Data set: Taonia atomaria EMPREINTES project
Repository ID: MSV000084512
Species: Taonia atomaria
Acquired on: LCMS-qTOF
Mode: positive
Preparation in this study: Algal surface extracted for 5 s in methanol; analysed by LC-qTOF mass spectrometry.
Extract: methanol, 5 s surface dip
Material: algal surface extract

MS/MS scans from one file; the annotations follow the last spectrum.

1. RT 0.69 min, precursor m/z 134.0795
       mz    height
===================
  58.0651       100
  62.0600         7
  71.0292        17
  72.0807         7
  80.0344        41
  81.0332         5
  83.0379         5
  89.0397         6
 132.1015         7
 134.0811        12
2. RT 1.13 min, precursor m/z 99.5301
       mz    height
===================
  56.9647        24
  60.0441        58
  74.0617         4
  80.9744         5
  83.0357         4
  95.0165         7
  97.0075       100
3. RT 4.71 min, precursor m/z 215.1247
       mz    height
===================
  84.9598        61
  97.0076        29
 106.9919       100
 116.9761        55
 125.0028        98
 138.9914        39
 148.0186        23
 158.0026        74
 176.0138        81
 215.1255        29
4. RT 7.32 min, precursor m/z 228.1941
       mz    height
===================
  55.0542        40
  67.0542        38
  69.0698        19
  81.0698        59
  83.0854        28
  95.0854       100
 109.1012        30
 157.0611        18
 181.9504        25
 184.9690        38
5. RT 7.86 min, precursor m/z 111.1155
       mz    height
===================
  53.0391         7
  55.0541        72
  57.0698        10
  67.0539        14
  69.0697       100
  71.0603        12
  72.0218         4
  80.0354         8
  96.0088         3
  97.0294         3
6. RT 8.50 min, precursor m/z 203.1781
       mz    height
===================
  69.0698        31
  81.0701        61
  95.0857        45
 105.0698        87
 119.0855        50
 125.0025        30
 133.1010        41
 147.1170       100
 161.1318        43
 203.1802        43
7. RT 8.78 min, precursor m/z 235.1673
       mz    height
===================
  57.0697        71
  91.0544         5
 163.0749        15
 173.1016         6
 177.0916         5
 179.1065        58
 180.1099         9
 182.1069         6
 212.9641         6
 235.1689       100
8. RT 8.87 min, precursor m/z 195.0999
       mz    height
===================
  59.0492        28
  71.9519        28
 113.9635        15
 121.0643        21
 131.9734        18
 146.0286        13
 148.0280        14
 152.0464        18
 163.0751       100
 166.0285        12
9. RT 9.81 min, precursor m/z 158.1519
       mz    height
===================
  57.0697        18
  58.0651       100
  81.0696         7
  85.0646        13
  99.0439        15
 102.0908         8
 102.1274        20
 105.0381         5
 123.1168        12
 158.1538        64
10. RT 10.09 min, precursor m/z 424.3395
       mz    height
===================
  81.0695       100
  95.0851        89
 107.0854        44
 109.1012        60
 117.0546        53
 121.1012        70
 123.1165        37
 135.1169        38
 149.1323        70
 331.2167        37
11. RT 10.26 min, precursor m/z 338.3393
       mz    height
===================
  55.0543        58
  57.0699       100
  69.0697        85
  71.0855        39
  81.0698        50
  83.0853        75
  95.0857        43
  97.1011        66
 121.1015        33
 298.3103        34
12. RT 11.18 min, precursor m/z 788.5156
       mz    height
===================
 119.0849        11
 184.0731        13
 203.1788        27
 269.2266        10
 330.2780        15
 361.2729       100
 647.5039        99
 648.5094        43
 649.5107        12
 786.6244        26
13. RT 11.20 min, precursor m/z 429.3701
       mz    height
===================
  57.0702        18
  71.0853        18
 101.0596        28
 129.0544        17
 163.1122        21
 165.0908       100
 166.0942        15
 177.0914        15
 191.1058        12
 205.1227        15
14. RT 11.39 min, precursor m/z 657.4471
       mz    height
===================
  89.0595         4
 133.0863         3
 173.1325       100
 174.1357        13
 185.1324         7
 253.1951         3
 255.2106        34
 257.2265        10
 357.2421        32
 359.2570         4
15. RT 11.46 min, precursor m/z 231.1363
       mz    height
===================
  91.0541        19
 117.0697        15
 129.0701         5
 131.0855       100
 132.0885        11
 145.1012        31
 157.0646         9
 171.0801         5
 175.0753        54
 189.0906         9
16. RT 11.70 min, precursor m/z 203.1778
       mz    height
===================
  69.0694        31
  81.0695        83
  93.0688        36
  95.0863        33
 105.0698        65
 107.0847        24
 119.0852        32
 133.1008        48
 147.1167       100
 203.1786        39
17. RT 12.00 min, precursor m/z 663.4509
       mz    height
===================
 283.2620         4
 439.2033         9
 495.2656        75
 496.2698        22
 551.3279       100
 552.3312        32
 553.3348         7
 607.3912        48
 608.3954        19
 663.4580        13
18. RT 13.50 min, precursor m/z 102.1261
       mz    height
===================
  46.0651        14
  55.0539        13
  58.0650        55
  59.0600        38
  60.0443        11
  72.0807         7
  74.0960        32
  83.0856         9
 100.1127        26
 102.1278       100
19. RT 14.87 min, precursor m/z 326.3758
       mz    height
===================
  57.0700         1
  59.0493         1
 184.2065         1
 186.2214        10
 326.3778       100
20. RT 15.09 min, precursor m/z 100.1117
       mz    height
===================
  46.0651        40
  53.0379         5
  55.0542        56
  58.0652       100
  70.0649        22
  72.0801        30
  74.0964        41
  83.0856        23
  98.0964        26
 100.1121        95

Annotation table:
1 (134.0795): The ion is C5H12NO3+.
2 (99.5301): No annotation.
3 (215.1247): No confident match or formula.
4 (228.1941): Fragment formulas: 95.0854 C7H11+, 81.0698 C6H9+, 55.0542 C4H7+. The ion is C13H26NO2+.
5 (111.1155): Main product ions: 69.0697 C5H9+, 67.0539 C5H7+, 57.0698 C4H9+, 55.0541 C4H7+, 53.0391 C4H5+. The ion is C8H15+.
6 (203.1781): The ion is C15H23+.
7 (235.1673): Likely formula C15H22O2 ([M+H]+, ion C15H23O2+).
Chance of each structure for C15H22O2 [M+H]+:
3,5-Ditert-butyl-4-hydroxybenzaldehyde, CC(C)(C)c1cc(C=O)cc(C(C)(C)C)c1O 0.22
3,5-Di-tert-butylbenzoic acid, CC(C)(C)c1cc(C(=O)O)cc(C(C)(C)C)c1 0.21
3,5-Di-tert-butylsalicylaldehyde, CC(C)(C)c1cc(C=O)c(O)c(C(C)(C)C)c1 0.14
not listed 0.43
8 (195.0999): Likely formula C11H14O3 ([M+H]+, ion C11H15O3+).
9 (158.1519): Peaks explained: 102.1274 C6H16N+, 85.0646 C5H9O+, 58.0651 C3H8N+, 57.0697 C4H9+. Best formula C9H19NO as [M+H]+; not identified further.
10 (424.3395): Fragments: 95.0851 C7H11+, 81.0695 C6H9+. Likely formula C25H42O4 ([M+NH4]+, ion C25H46NO4+).
11 (338.3393): Peaks explained: 97.1011 C7H13+, 83.0853 C6H11+, 69.0697 C5H9+, 57.0699 C4H9+. Level 3: C22H43NO | [M+H]+ | FA 22:1 amide or isomer. Double-bond position and branching are not determined.
12 (788.5156): Main product ions: 361.2729 C23H37O3+, 203.1788 C15H23+. The ion is C45H75NO8P+.
13 (429.3701): Peaks explained: 165.0908 C10H13O2+, 163.1122 C11H15O+, 101.0596 C5H9O2+, 71.0853 C5H11+. The ion is C29H49O2+.
Chance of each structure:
Cc1c(C)c2c(c(C)c1O)C=CC(C)(CCCC(C)CCCC(C)CCCC(C)C)O2 as [M+H]+ 0.12
Tocopherylquinone, CC1=C(C)C(=O)C(CCC(C)(O)CCCC(C)CCCC(C)CCCC(C)C)=C(C)C1=O as [M+H-H2O]+ 0.09
Cc1c(C)c2c(c(C)c1O)CCC(C)(CCCC(C)CCCC(C)CCCC(C)(C)O)O2 as [M+H-H2O]+ 0.04
13-hydroxy-alpha-tocopherol, Cc1c(C)c2c(c(C)c1O)CCC(C)(CCCC(C)CCCC(C)CCCC(C)CO)O2 as [M+H-H2O]+ 0.03
not listed 0.72
14 (657.4471): Peaks explained: 357.2421 C23H33O3+, 257.2265 C19H29+, 255.2106 C19H27+, 173.1325 C13H17+. Likely formula C43H60O5 ([M+H]+, ion C43H61O5+). Class: Prenol lipids.
Chance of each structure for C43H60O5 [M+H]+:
CC(C)c1ccc2c(c1)CCC1C(C)(OC(=O)CC(O)COC(=O)C3(C)CCCC4(C)c5ccc(C(C)C)cc5CCC34)CCCC21C 0.08
CC(C)c1ccc2c(c1)CCC1C(C)(C(=O)OCC(O)COC(=O)C3(C)CCCC4(C)c5ccc(C(C)C)cc5CCC34)CCCC21C (in silico) 0.07
CC(C)c1ccc2c(c1)CCC1C(C)(C(=O)OCC(CO)OC(=O)C3(C)CCCC4(C)c5ccc(C(C)C)cc5CCC34)CCCC21C (in silico) 0.05
not listed 0.80
15 (231.1363): The ion is C15H19O2+.
16 (203.1778): The ion is C15H23+.
17 (663.4509): Assigned ions: 607.3912 C38H56O4P+, 551.3279 C34H48O4P+, 495.2656 C30H40O4P+, 439.2033 C26H32O4P+. Level 2: Tris(2,4-di-tert-butylphenyl)phosphate | C42H63O4P | [M+H]+ | CC(C)(C)c1ccc(OP(=O)(Oc2ccc(C(C)(C)C)cc2C(C)(C)C)Oc2ccc(C(C)(C)C)cc2C(C)(C)C)c(C(C)(C)C)c1
18 (102.1261): Likely formula C6H15N ([M+H]+, ion C6H16N+).
Chance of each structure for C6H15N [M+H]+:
Triethylamine, CCN(CC)CC 0.43
hexylamine, CCCCCCN 0.10
not listed 0.47
19 (326.3758): The ion is C22H48N+.
20 (100.1117): Fragment formulas: 83.0856 C6H11+, 74.0964 C4H12N+, 72.0801 C4H10N+, 58.0652 C3H8N+, 55.0542 C4H7+, 46.0651 C2H8N+. Likely formula C6H13N ([M+H]+, ion C6H14N+).
